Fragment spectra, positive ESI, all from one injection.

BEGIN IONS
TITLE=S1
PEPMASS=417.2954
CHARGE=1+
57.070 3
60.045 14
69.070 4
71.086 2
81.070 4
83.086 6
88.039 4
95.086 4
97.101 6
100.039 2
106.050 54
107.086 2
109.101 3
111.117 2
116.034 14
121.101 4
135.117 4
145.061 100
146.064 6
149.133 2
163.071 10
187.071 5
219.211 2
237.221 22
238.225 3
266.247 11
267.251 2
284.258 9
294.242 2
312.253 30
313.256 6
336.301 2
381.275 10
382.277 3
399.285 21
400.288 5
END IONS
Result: Ion C21H41N2O6+, likely [M+H]+ of C21H40N2O6; structure open. Retention 5.1 min.
Peaks: 399.285 C21H39N2O5+; 381.275 C21H37N2O4+; 312.253 C18H34NO3+; 284.258 C17H34NO2+; 266.247 C17H32NO+; 237.221 C16H29O+; 187.071 C7H11N2O4+; 163.071 C5H11N2O4+; 145.061 C5H9N2O3+; 135.117 C10H15+; 116.034 C4H6NO3+; 106.050 C3H8NO3+; 97.101 C7H13+; 95.086 C7H11+; 83.086 C6H11+; 81.070 C6H9+; 69.070 C5H9+; 60.045 C2H6NO+
Possible structures for C21H40N2O6 [M+H]+ (probability): CCCCCCCCCCCCCC(O)CC(=O)NCC(=O)NC(CO)C(=O)O (in silico), p=0.15; CC(C)CCCCCCCCCCC(O)CC(=O)NCC(=O)NC(CO)C(=O)O (in silico), p=0.06; none of these, p=0.79

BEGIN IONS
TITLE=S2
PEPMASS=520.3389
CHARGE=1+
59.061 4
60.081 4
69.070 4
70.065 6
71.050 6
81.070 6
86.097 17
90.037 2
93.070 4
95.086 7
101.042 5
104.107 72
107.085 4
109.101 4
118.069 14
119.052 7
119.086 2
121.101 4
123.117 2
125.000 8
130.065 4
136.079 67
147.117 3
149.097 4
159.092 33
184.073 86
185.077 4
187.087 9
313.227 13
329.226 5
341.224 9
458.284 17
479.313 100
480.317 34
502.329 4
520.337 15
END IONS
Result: [M+H]+ of LPC 18:2, C26H50NO7P (rule-based lipid annotation). Retention 5.1 min.
Peaks: 520.337 precursor; 479.313 C24H48O7P+; 341.224 C19H34O3P+; 184.073 C5H15NO4P+; 149.097 C10H13O+; 125.000 C2H6O4P+; 107.085 C8H11+; 104.107 C5H14NO+; 95.086 C7H11+; 86.097 C5H12N+; 81.070 C6H9+; 71.050 C4H7O+; 70.065 C4H8N+; 60.081 C3H10N+

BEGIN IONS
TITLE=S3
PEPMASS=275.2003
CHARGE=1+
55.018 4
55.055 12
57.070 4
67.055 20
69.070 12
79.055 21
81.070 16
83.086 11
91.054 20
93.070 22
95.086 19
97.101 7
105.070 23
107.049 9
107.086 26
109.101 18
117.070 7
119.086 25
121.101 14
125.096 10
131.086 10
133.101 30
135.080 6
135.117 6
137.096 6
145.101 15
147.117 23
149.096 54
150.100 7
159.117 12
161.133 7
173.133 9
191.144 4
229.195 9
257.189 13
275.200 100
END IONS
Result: The ion is C18H27O2+. Retention 5.2 min.
Peaks: 275.200 precursor; 257.189 C18H25O+; 229.195 C17H25+; 191.144 C13H19O+; 173.133 C13H17+; 161.133 C12H17+; 159.117 C12H15+; 149.096 C10H13O+; 147.117 C11H15+; 145.101 C11H13+; 137.096 C9H13O+; 135.117 C10H15+; 135.080 C9H11O+; 133.101 C10H13+; 131.086 C10H11+; 125.096 C8H13O+; 119.086 C9H11+; 117.070 C9H9+; 109.101 C8H13+; 107.086 C8H11+; 107.049 C7H7O+; 105.070 C8H9+; 97.101 C7H13+; 95.086 C7H11+; 93.070 C7H9+; 91.054 C7H7+; 83.086 C6H11+; 81.070 C6H9+; 79.055 C6H7+; 69.070 C5H9+; 67.055 C5H7+; 57.070 C4H9+; 55.055 C4H7+; 55.018 C3H3O+

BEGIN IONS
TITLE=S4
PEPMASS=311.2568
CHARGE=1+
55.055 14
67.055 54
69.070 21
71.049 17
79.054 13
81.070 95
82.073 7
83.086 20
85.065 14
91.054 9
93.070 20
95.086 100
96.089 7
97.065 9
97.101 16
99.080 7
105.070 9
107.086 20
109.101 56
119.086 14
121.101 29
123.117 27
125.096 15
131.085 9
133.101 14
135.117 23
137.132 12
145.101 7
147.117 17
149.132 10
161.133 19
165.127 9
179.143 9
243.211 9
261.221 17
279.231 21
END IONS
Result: The ion is C19H35O3+. Class: Fatty Acyls. Retention 5.2 min.
Peaks: 279.231 C18H31O2+; 261.221 C18H29O+; 243.211 C18H27+; 179.143 C12H19O+; 165.127 C11H17O+; 161.133 C12H17+; 149.132 C11H17+; 147.117 C11H15+; 145.101 C11H13+; 137.132 C10H17+; 135.117 C10H15+; 133.101 C10H13+; 131.085 C10H11+; 125.096 C8H13O+; 123.117 C9H15+; 119.086 C9H11+; 109.101 C8H13+; 107.086 C8H11+; 105.070 C8H9+; 99.080 C6H11O+; 97.101 C7H13+; 97.065 C6H9O+; 95.086 C7H11+; 93.070 C7H9+; 91.054 C7H7+; 85.065 C5H9O+; 83.086 C6H11+; 81.070 C6H9+; 79.054 C6H7+; 71.049 C4H7O+; 69.070 C5H9+; 67.055 C5H7+; 55.055 C4H7+

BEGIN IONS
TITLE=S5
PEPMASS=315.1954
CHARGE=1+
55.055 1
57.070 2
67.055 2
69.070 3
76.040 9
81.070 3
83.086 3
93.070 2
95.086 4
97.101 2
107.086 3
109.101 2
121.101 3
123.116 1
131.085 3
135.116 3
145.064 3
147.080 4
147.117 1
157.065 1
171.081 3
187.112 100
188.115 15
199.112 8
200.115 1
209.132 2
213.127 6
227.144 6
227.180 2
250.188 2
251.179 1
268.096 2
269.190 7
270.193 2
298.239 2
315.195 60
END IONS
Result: Level 2: 1,4a-dimethyl-9-oxo-7-propan-2-yl-3,4,10,10a-tetrahydro-2H-phenanthrene-1-carboxylic acid | C20H26O3 | [M+H]+ | CC(C)c1ccc2c(c1)C(=O)CC1C(C)(C(=O)O)CCCC21C. Retention 5.1 min.
Peaks: 315.195 precursor; 269.190 C19H25O+; 251.179 C19H23+; 227.180 C17H23+; 227.144 C16H19O+; 213.127 C15H17O+; 209.132 C16H17+; 199.112 C14H15O+; 187.112 C13H15O+; 171.081 C12H11O+; 157.065 C11H9O+; 147.117 C11H15+; 147.080 C10H11O+; 145.064 C10H9O+; 131.085 C10H11+; 107.086 C8H11+

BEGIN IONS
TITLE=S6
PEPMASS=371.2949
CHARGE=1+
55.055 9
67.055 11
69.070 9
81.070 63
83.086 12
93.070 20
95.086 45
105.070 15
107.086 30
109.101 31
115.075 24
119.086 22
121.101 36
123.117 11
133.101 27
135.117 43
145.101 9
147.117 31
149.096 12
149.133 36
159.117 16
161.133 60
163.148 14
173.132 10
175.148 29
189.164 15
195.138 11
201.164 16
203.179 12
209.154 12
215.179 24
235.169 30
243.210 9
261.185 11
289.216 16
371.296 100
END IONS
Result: The ion is C25H39O2+. Class: Steroids and steroid derivatives. Retention 5.1 min.
Peaks: 371.296 precursor; 289.216 C19H29O2+; 261.185 C17H25O2+; 243.210 C18H27+; 235.169 C15H23O2+; 215.179 C16H23+; 209.154 C13H21O2+; 203.179 C15H23+; 201.164 C15H21+; 195.138 C12H19O2+; 189.164 C14H21+; 175.148 C13H19+; 173.132 C13H17+; 163.148 C12H19+; 161.133 C12H17+; 159.117 C12H15+; 149.133 C11H17+; 149.096 C10H13O+; 147.117 C11H15+; 145.101 C11H13+; 135.117 C10H15+; 133.101 C10H13+; 123.117 C9H15+; 119.086 C9H11+; 115.075 C6H11O2+; 109.101 C8H13+; 107.086 C8H11+; 105.070 C8H9+; 95.086 C7H11+; 93.070 C7H9+; 83.086 C6H11+; 81.070 C6H9+; 69.070 C5H9+; 67.055 C5H7+; 55.055 C4H7+

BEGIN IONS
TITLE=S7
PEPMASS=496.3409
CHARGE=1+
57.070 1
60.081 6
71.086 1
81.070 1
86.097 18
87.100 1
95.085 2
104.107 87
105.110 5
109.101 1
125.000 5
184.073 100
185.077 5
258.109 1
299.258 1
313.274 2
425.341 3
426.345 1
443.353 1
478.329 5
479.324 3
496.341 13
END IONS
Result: lysophosphatidylcholine; LPC 16:0; C24H50NO7P; [M+H]+. Retention 5.1 min.
Peaks: 496.341 precursor; 478.329 C24H49NO6P+; 184.073 C5H15NO4P+; 125.000 C2H6O4P+; 104.107 C5H14NO+; 86.097 C5H12N+; 60.081 C3H10N+

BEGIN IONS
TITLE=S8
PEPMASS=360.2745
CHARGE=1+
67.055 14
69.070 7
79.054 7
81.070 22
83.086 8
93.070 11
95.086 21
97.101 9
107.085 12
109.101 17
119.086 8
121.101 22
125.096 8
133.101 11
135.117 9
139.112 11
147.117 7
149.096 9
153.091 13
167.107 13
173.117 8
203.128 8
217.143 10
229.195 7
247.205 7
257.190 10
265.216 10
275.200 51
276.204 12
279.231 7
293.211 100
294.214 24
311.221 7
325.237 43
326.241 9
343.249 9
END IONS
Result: Ion C19H38NO5+, likely [M+NH4]+ of C19H34O5; structure open. Retention 5.1 min.
Peaks: 343.249 C19H35O5+; 325.237 C19H33O4+; 311.221 C18H31O4+; 293.211 C18H29O3+; 279.231 C18H31O2+; 275.200 C18H27O2+; 265.216 C17H29O2+; 257.190 C18H25O+; 247.205 C17H27O+; 229.195 C17H25+; 217.143 C11H21O4+; 203.128 C10H19O4+; 173.117 C9H17O3+; 167.107 C10H15O2+; 153.091 C9H13O2+; 149.096 C10H13O+; 147.117 C11H15+; 139.112 C9H15O+; 135.117 C10H15+; 133.101 C10H13+; 125.096 C8H13O+; 119.086 C9H11+; 109.101 C8H13+; 107.085 C8H11+; 97.101 C7H13+; 95.086 C7H11+; 93.070 C7H9+; 83.086 C6H11+; 81.070 C6H9+; 79.054 C6H7+; 69.070 C5H9+; 67.055 C5H7+

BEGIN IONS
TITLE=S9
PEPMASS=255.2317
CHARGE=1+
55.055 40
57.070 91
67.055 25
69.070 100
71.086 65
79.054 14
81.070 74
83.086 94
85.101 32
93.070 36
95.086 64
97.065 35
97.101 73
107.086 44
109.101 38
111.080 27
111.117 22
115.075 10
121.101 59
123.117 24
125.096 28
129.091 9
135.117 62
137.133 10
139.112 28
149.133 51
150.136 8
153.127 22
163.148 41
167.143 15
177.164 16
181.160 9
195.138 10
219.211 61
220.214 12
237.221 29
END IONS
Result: The ion is C16H31O2+. Retention 5.1 min.
Peaks: 237.221 C16H29O+; 219.211 C16H27+; 181.160 C12H21O+; 177.164 C13H21+; 167.143 C11H19O+; 153.127 C10H17O+; 139.112 C9H15O+; 137.133 C10H17+; 135.117 C10H15+; 129.091 C7H13O2+; 125.096 C8H13O+; 123.117 C9H15+; 115.075 C6H11O2+; 111.117 C8H15+; 111.080 C7H11O+; 109.101 C8H13+; 107.086 C8H11+; 97.101 C7H13+; 97.065 C6H9O+; 95.086 C7H11+; 93.070 C7H9+; 85.101 C6H13+; 83.086 C6H11+; 81.070 C6H9+; 79.054 C6H7+; 71.086 C5H11+; 69.070 C5H9+; 67.055 C5H7+; 57.070 C4H9+; 55.055 C4H7+

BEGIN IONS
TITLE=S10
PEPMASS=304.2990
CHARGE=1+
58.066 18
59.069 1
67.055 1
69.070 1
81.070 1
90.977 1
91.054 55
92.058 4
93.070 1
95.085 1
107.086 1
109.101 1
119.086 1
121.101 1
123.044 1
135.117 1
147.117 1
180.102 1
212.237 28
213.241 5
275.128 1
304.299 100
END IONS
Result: Benzododecinium, CCCCCCCCCCCC[N+](C)(C)Cc1ccccc1 or a close isomer (C21H38N, [M]+). Retention 5.1 min.
Peaks: 304.299 precursor; 212.237 C14H30N+; 91.054 C7H7+; 58.066 C3H8N+
Possible structures for C21H38N [M]+ (probability): Benzododecinium, CCCCCCCCCCCC[N+](C)(C)Cc1ccccc1, p=0.95; none of these, p=0.05

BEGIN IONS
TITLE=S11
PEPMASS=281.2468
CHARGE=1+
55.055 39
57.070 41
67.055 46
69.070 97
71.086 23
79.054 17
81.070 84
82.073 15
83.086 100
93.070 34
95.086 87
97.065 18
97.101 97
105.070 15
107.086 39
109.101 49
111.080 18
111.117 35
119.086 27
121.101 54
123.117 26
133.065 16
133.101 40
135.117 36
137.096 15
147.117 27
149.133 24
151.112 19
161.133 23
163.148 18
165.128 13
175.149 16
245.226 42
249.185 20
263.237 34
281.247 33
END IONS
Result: The ion is C18H33O2+. Retention 5.1 min.
Peaks: 281.247 precursor; 263.237 C18H31O+; 245.226 C18H29+; 165.128 C11H17O+; 163.148 C12H19+; 151.112 C10H15O+; 149.133 C11H17+; 147.117 C11H15+; 137.096 C9H13O+; 135.117 C10H15+; 133.101 C10H13+; 123.117 C9H15+; 119.086 C9H11+; 111.117 C8H15+; 111.080 C7H11O+; 109.101 C8H13+; 107.086 C8H11+; 105.070 C8H9+; 97.101 C7H13+; 97.065 C6H9O+; 95.086 C7H11+; 93.070 C7H9+; 83.086 C6H11+; 81.070 C6H9+; 79.054 C6H7+; 71.086 C5H11+; 69.070 C5H9+; 67.055 C5H7+; 57.070 C4H9+; 55.055 C4H7+

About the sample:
Sample origin: Mus musculus
Instrument: Q Exactive
Study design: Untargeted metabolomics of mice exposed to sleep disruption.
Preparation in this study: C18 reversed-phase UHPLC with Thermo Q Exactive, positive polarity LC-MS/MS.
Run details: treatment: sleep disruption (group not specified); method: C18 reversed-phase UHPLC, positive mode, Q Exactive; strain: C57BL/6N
Project: ONR MouseStudy
Repository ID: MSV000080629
